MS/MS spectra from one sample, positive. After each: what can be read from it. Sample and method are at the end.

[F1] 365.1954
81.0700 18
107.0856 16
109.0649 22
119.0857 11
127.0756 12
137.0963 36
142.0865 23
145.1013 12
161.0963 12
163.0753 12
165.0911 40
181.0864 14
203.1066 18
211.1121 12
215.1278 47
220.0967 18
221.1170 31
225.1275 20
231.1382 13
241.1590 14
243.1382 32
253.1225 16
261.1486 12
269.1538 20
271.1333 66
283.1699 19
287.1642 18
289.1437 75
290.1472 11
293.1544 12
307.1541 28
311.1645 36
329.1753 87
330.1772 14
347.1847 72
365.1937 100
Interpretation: Unassigned. Eluted at 4.0 min.

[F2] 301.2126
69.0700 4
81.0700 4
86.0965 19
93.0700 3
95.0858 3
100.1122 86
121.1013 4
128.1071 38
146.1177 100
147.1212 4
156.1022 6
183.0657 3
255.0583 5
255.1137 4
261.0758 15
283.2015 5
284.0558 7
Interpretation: Ion C15H29N2O4+, likely [M+H]+ of C15H28N2O4; structure open. Class: Carboxylic acids and derivatives. Eluted at 4.0 min.
Peaks:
- 283.2015 C15H27N2O3+ (loss of H2O)
- 156.1022 C8H14NO2+
- 146.1177 C7H16NO2+
- 128.1071 C7H14NO+
- 100.1122 C6H14N+
- 86.0965 C5H12N+
- 81.0700 C6H9+

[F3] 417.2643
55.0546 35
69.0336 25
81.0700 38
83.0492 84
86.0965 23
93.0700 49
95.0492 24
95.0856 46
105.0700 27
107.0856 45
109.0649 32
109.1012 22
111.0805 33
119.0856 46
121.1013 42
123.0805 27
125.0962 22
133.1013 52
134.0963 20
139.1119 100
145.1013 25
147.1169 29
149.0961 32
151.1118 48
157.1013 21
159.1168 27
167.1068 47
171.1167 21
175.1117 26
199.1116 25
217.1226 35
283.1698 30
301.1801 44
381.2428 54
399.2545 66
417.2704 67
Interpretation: No confident match or formula. Eluted at 4.0 min.

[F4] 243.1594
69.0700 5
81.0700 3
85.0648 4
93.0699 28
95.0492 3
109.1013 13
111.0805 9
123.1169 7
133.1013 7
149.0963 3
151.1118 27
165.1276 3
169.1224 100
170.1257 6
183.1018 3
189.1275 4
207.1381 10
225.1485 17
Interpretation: Ion C13H23O4+, likely [M+H]+ of C13H22O4; structure open. Eluted at 4.0 min.
Peaks:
- 225.1485 C13H21O3+ (loss of H2O)
- 207.1381 C13H19O2+ (loss of 2 H2O)
- 189.1275 C13H17O+ (loss of 3 H2O)
- 169.1224 C10H17O2+ (loss of C3H6O2)
- 151.1118 C10H15O+ (loss of C3H8O3)
- 133.1013 C10H13+
- 123.1169 C9H15+
- 111.0805 C7H11O+
- 109.1013 C8H13+
- 93.0699 C7H9+
- 85.0648 C5H9O+
- 69.0700 C5H9+

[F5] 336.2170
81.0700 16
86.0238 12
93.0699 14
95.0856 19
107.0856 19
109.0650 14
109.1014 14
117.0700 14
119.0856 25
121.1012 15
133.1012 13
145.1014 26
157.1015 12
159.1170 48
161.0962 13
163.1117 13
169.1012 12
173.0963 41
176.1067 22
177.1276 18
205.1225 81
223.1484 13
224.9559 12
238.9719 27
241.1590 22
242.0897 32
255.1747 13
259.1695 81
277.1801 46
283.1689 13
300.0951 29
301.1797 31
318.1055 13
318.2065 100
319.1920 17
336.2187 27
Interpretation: The ion is C19H30NO4+. Eluted at 4.1 min.
Peaks:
- 336.2187 C19H30NO4+ precursor
- 319.1920 C19H27O4+ (loss of NH3)
- 318.2065 C19H28NO3+ (loss of H2O)
- 301.1797 C19H25O3+ (loss of H2O + NH3)
- 283.1689 C19H23O2+ (loss of 2 H2O + NH3)
- 277.1801 C17H25O3+ (loss of C2H5NO)
- 259.1695 C17H23O2+ (loss of C2H7NO2)
- 255.1747 C18H23O+ (loss of CH7NO3)
- 241.1590 C17H21O+ (loss of C2H9NO3)
- 223.1484 C17H19+
- 205.1225 C13H17O2+
- 177.1276 C12H17O+
- 176.1067 C11H14NO+
- 173.0963 C12H13O+
- 169.1012 C13H13+
- 163.1117 C11H15O+
- 161.0962 C11H13O+
- 159.1170 C12H15+
- 157.1015 C12H13+
- 145.1014 C11H13+
- 133.1012 C10H13+
- 119.0856 C9H11+
- 117.0700 C9H9+
- 109.1014 C8H13+
- 109.0650 C7H9O+
- 107.0856 C8H11+
- 95.0856 C7H11+
- 93.0699 C7H9+
- 86.0238 C3H4NO2+
- 81.0700 C6H9+

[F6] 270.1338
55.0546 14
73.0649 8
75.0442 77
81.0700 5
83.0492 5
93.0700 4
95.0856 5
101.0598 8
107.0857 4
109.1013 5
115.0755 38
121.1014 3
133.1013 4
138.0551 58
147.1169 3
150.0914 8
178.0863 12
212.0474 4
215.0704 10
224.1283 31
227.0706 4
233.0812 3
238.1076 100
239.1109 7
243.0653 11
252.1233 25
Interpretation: Ion C13H20NO5+, likely [M+H]+ of C13H19NO5; structure open. Eluted at 4.1 min.
Peaks:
- 252.1233 C13H18NO4+ (loss of H2O)
- 238.1076 C12H16NO4+ (loss of CH4O)
- 224.1283 C12H18NO3+ (loss of CH2O2)
- 178.0863 C10H12NO2+ (loss of C3H8O3)
- 150.0914 C9H12NO+
- 138.0551 C7H8NO2+
- 133.1013 C10H13+
- 115.0755 C6H11O2+
- 109.1013 C8H13+
- 107.0857 C8H11+
- 101.0598 C5H9O2+
- 95.0856 C7H11+
- 93.0700 C7H9+
- 83.0492 C5H7O+
- 81.0700 C6H9+
- 75.0442 C3H7O2+
- 73.0649 C4H9O+
- 55.0546 C4H7+

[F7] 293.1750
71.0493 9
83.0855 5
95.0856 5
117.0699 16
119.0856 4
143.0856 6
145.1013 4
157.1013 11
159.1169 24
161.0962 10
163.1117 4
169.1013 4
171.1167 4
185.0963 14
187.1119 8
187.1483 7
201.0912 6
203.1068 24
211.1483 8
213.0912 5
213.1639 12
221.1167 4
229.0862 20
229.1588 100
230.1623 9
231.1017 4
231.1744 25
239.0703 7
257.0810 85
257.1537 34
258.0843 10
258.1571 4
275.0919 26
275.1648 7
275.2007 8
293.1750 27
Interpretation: The ion is C17H25O4+. Eluted at 4.1 min.
Peaks:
- 293.1750 C17H25O4+ precursor
- 275.1648 C17H23O3+ (loss of H2O)
- 257.1537 C17H21O2+ (loss of 2 H2O)
- 231.1744 C16H23O+ (loss of CH2O3)
- 231.1017 C14H15O3+ (loss of C3H10O)
- 229.1588 C16H21O+ (loss of CH2O2 + H2O)
- 213.1639 C16H21+ (loss of CH4O4)
- 213.0912 C14H13O2+ (loss of C3H12O2)
- 211.1483 C16H19+ (loss of CH6O4)
- 203.1068 C13H15O2+ (loss of C4H10O2)
- 187.1483 C14H19+
- 187.1119 C13H15O+
- 161.0962 C11H13O+
- 159.1169 C12H15+
- 157.1013 C12H13+
- 143.0856 C11H11+
- 119.0856 C9H11+
- 117.0699 C9H9+
- 95.0856 C7H11+
- 83.0855 C6H11+
- 71.0493 C4H7O+

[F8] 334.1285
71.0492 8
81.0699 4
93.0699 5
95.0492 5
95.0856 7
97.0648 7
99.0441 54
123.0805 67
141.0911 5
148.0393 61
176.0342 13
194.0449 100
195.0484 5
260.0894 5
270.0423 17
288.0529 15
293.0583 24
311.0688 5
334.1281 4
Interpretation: The ion is C17H20NO6+. Eluted at 4.1 min.
Peaks:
- 334.1281 C17H20NO6+ precursor
- 194.0449 C9H8NO4+
- 176.0342 C9H6NO3+
- 148.0393 C8H6NO2+
- 141.0911 C8H13O2+
- 123.0805 C8H11O+
- 99.0441 C5H7O2+
- 97.0648 C6H9O+
- 95.0856 C7H11+
- 95.0492 C6H7O+
- 93.0699 C7H9+
- 81.0699 C6H9+
- 71.0492 C4H7O+

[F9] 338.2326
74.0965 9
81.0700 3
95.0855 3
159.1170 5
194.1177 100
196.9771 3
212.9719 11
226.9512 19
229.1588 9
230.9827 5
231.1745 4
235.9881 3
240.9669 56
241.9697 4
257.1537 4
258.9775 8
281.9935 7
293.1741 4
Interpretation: The ion is C19H32NO4+. Eluted at 4.1 min.
Peaks:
- 293.1741 C17H25O4+ (loss of C2H7N)
- 229.1588 C16H21O+
- 194.1177 C11H16NO2+
- 159.1170 C12H15+
- 74.0965 C4H12N+

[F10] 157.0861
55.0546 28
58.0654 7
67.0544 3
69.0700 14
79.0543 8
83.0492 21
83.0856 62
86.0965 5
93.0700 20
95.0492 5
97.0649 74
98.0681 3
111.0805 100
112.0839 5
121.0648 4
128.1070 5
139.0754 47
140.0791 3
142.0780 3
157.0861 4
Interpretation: Level 3: related to the [M+H]+ ion of Terrein, CCCC1CC(=O)C(=O)C1=O, with +H2 (+2.0157 Da). Likely C8H12O3, observed as [M+H]+. Suggests two more hydrogens (a reduced form). Treat the relationship as a lead only. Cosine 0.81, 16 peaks. Eluted at 4.2 min.
Peaks:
- 157.0861 C8H13O3+ precursor
- 139.0754 C8H11O2+ (loss of H2O)
- 121.0648 C8H9O+ (loss of 2 H2O)
- 111.0805 C7H11O+ (loss of CH2O2)
- 97.0649 C6H9O+ (loss of C2H4O2)
- 95.0492 C6H7O+ (loss of C2H6O2)
- 93.0700 C7H9+ (loss of CH2O2 + H2O)
- 83.0856 C6H11+ (loss of C2H2O3)
- 83.0492 C5H7O+ (loss of C3H6O2)
- 79.0543 C6H7+ (loss of C2H6O3)
- 69.0700 C5H9+ (loss of C3H4O3)
- 67.0544 C5H7+ (loss of C3H6O3)
- 55.0546 C4H7+

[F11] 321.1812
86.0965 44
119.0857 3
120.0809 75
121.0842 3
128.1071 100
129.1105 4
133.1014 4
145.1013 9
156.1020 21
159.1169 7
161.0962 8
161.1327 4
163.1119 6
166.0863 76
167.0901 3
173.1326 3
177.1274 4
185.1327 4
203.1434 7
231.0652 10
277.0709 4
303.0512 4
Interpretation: Ion C17H25N2O4+, likely [M+H]+ of C17H24N2O4; structure open. Class: Carboxylic acids and derivatives. Eluted at 4.2 min.
Peaks:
- 203.1434 C14H19O+
- 166.0863 C9H12NO2+
- 163.1119 C11H15O+
- 161.0962 C11H13O+
- 159.1169 C12H15+
- 156.1020 C8H14NO2+
- 145.1013 C11H13+
- 128.1071 C7H14NO+
- 120.0809 C8H10N+
- 86.0965 C5H12N+
Ranked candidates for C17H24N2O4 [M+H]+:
- CC(=O)NC(CC(C)C)C(=O)NC(Cc1ccccc1)C(=O)O, p=0.20
- CCC(C)C(NC(C)=O)C(=O)NC(Cc1ccccc1)C(=O)O (in silico), p=0.16
- something else, p=0.64

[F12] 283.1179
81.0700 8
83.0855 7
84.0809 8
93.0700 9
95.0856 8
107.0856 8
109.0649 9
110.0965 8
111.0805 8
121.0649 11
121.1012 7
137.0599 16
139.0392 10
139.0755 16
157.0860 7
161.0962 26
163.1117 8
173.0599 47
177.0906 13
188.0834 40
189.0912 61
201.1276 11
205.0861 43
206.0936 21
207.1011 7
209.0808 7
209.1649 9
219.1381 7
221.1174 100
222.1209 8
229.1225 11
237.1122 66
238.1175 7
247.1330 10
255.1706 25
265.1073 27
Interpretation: Ion C14H19O6+, likely [M+H]+ of C14H18O6; structure open. Eluted at 4.2 min.
Peaks:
- 265.1073 C14H17O5+ (loss of H2O)
- 237.1122 C13H17O4+ (loss of CH2O2)
- 221.1174 C13H17O3+ (loss of CH2O3)
- 209.0808 C11H13O4+ (loss of C3H6O2)
- 207.1011 C12H15O3+ (loss of C2H4O3)
- 206.0936 C12H14O3+•
- 205.0861 C12H13O3+ (loss of C2H6O3)
- 189.0912 C12H13O2+ (loss of C2H6O4)
- 188.0834 C12H12O2+•
- 177.0906 C11H13O2+
- 173.0599 C11H9O2+
- 163.1117 C11H15O+
- 161.0962 C11H13O+
- 157.0860 C8H13O3+
- 139.0755 C8H11O2+
- 139.0392 C7H7O3+
- 137.0599 C8H9O2+
- 121.0649 C8H9O+
- 111.0805 C7H11O+
- 109.0649 C7H9O+
- 107.0856 C8H11+
- 95.0856 C7H11+
- 93.0700 C7H9+
- 83.0855 C6H11+
- 81.0700 C6H9+

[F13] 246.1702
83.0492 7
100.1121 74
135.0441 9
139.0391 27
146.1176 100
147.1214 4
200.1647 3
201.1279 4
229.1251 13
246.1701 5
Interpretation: The ion is C12H24NO4+. Class: Carboxylic acids and derivatives. Eluted at 4.2 min.
Peaks:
- 246.1701 C12H24NO4+ precursor
- 146.1176 C7H16NO2+
- 135.0441 C8H7O2+
- 100.1121 C6H14N+
- 83.0492 C5H7O+

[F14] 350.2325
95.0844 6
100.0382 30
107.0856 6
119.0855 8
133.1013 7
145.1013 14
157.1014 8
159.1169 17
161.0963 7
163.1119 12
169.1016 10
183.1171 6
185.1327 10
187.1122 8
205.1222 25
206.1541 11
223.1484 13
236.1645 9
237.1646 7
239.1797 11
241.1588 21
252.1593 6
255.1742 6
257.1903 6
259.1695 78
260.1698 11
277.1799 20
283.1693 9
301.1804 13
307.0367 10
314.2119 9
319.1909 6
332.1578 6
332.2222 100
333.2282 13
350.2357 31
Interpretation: The ion is C20H32NO4+. Eluted at 4.2 min.
Peaks:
- 350.2357 C20H32NO4+ precursor
- 332.2222 C20H30NO3+ (loss of H2O)
- 319.1909 C19H27O4+ (loss of CH5N)
- 314.2119 C20H28NO2+ (loss of 2 H2O)
- 301.1804 C19H25O3+ (loss of CH7NO)
- 283.1693 C19H23O2+ (loss of CH9NO2)
- 277.1799 C17H25O3+ (loss of C3H7NO)
- 259.1695 C17H23O2+ (loss of C3H9NO2)
- 257.1903 C18H25O+ (loss of C2H7NO3)
- 255.1742 C18H23O+ (loss of C2H9NO3)
- 252.1593 C14H22NO3+ (loss of C6H10O)
- 241.1588 C17H21O+
- 239.1797 C18H23+
- 237.1646 C18H21+
- 236.1645 C14H22NO2+
- 223.1484 C17H19+
- 206.1541 C13H20NO+
- 205.1222 C13H17O2+
- 187.1122 C13H15O+
- 185.1327 C14H17+
- 183.1171 C14H15+
- 169.1016 C13H13+
- 163.1119 C11H15O+
- 161.0963 C11H13O+
- 159.1169 C12H15+
- 157.1014 C12H13+
- 145.1013 C11H13+
- 133.1013 C10H13+
- 119.0855 C9H11+
- 107.0856 C8H11+

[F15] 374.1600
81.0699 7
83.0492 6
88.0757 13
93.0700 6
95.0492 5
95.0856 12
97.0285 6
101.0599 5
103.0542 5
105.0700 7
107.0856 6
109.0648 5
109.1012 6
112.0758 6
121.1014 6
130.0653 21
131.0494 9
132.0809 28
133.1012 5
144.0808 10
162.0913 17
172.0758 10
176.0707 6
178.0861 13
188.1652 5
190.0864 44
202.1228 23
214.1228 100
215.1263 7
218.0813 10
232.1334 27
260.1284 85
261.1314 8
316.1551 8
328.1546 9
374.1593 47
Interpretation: Ion C20H24NO6+, likely [M+H]+ of C20H23NO6; structure open. Eluted at 4.3 min.
Peaks:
- 374.1593 C20H24NO6+ precursor
- 328.1546 C19H22NO4+ (loss of CH2O2)
- 316.1551 C18H22NO4+ (loss of C2H2O2)
- 260.1284 C15H18NO3+
- 232.1334 C14H18NO2+
- 218.0813 C12H12NO3+
- 214.1228 C14H16NO+
- 202.1228 C13H16NO+
- 190.0864 C11H12NO2+
- 178.0861 C10H12NO2+
- 176.0707 C10H10NO2+
- 172.0758 C11H10NO+
- 162.0913 C10H12NO+
- 144.0808 C10H10N+
- 133.1012 C10H13+
- 132.0809 C9H10N+
- 131.0494 C9H7O+
- 130.0653 C9H8N+
- 112.0758 C6H10NO+
- 109.1012 C8H13+
- 109.0648 C7H9O+
- 107.0856 C8H11+
- 105.0700 C8H9+
- 103.0542 C8H7+
- 101.0599 C5H9O2+
- 97.0285 C5H5O2+
- 95.0856 C7H11+
- 95.0492 C6H7O+
- 93.0700 C7H9+
- 88.0757 C4H10NO+
- 83.0492 C5H7O+
- 81.0699 C6H9+

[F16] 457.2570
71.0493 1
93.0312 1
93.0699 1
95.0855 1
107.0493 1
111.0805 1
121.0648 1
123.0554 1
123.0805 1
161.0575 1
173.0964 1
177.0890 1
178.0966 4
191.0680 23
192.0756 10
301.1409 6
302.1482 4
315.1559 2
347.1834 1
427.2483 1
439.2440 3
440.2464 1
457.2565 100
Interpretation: Ion C25H38NaO6+, likely [M+Na]+ of C25H38O6; structure open. Eluted at 4.3 min.
Peaks:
- 457.2565 C25H38NaO6+ precursor
- 439.2440 C25H36NaO5+ (loss of H2O)
- 315.1559 C17H24NaO4+
- 302.1482 C16H23NaO4+•
- 301.1409 C16H22NaO4+
- 191.0680 C9H12NaO3+
- 177.0890 C9H14NaO2+
- 173.0964 C12H13O+
- 161.0575 C8H10NaO2+
- 71.0493 C4H7O+

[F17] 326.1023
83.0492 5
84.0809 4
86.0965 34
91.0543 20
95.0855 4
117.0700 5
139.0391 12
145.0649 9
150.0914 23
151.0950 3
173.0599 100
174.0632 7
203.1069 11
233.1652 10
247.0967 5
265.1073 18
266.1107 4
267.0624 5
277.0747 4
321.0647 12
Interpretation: The ion is C18H16NO5+. Eluted at 4.3 min.
Peaks:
- 173.0599 C11H9O2+
- 145.0649 C10H9O+
- 139.0391 C7H7O3+
- 117.0700 C9H9+
- 91.0543 C7H7+
- 83.0492 C5H7O+

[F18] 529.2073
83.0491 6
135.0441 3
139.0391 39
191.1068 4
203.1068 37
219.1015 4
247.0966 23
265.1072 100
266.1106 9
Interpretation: The ion is C28H33O10+. Eluted at 4.3 min.
Peaks:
- 265.1072 C14H17O5+
- 247.0966 C14H15O4+
- 219.1015 C13H15O3+
- 203.1068 C13H15O2+
- 191.1068 C12H15O2+
- 139.0391 C7H7O3+
- 83.0491 C5H7O+

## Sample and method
Species: Alternaria
MS platform: Q Exactive
Material: fungal culture extract
Method: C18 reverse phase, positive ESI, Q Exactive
Time: 3 weeks
Extract: ethyl acetate
Title: Chemical and Genetic Fungal Diversity
Accession: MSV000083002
